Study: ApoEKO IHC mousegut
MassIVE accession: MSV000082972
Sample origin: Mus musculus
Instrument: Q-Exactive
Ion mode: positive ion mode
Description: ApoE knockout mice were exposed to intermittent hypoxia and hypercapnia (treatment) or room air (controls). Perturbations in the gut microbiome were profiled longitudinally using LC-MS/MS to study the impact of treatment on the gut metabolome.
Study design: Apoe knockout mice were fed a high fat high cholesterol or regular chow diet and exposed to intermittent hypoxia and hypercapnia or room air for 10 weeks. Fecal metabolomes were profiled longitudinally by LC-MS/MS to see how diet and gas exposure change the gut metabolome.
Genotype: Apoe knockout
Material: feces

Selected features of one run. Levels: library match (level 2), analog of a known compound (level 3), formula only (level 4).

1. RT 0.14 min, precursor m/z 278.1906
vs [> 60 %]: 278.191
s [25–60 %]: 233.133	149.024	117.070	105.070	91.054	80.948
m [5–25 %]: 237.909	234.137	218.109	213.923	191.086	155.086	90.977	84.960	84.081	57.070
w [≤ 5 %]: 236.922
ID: The ion is C20H24N+.
Peak assignments: 57.070: C4H9+ | 84.081: C5H10N+ | 91.054: C7H7+ | 105.070: C8H9+ | 117.070: C9H9+ | 155.086: C12H11+ | 191.086: C15H11+ (loss of C5H13N) | 218.109: C17H14+• | 233.133: C18H17+ (loss of C2H7N) | 278.191: C20H24N+ (precursor)

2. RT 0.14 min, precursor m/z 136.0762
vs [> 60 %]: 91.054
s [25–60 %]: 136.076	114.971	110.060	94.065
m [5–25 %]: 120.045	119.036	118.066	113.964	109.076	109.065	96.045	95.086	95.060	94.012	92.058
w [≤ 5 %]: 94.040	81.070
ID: The ion is C8H10NO+.
Peak assignments: 81.070: C6H9+ (loss of C2HNO) | 91.054: C7H7+ (loss of CH3NO) | 94.065: C6H8N+ (loss of C2H2O) | 96.045: C5H6NO+ (loss of C3H4) | 109.065: C7H9O+ (loss of HCN) | 110.060: C6H8NO+ (loss of C2H2) | 118.066: C8H8N+ (loss of H2O) | 120.045: C7H6NO+ (loss of CH4) | 136.076: C8H10NO+ (precursor)

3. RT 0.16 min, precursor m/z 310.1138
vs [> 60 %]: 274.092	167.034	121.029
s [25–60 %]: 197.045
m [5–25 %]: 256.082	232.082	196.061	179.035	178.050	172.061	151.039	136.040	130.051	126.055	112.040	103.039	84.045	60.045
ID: Level 2: N-acetylneuraminate | C11H19NO9 | [M+H]+ | O1C(C(O)C(O)CO)C(N=C(C)O)C(O)CC1(O)C(=O)O Alternative with the same formula: Aceneuramic acid (CC(=O)NC(C(O)CC(=O)C(=O)O)C(O)C(O)C(O)CO).
Peak assignments: 60.045: C2H6NO+ | 84.045: C4H6NO+ | 103.039: C4H7O3+ | 112.040: C5H6NO2+ | 121.029: C7H5O2+ | 126.055: C6H8NO2+ | 130.051: C5H8NO3+ | 136.040: C7H6NO2+ | 151.039: C8H7O3+ | 167.034: C8H7O4+ | 172.061: C7H10NO4+ | 178.050: C9H8NO3+ | 179.035: C9H7O4+ | 196.061: C9H10NO4+ | 197.045: C9H9O5+ | 232.082: C9H14NO6+ (loss of C2H6O3) | 256.082: C11H14NO6+ (loss of 3 H2O) | 274.092: C11H16NO7+ (loss of 2 H2O)
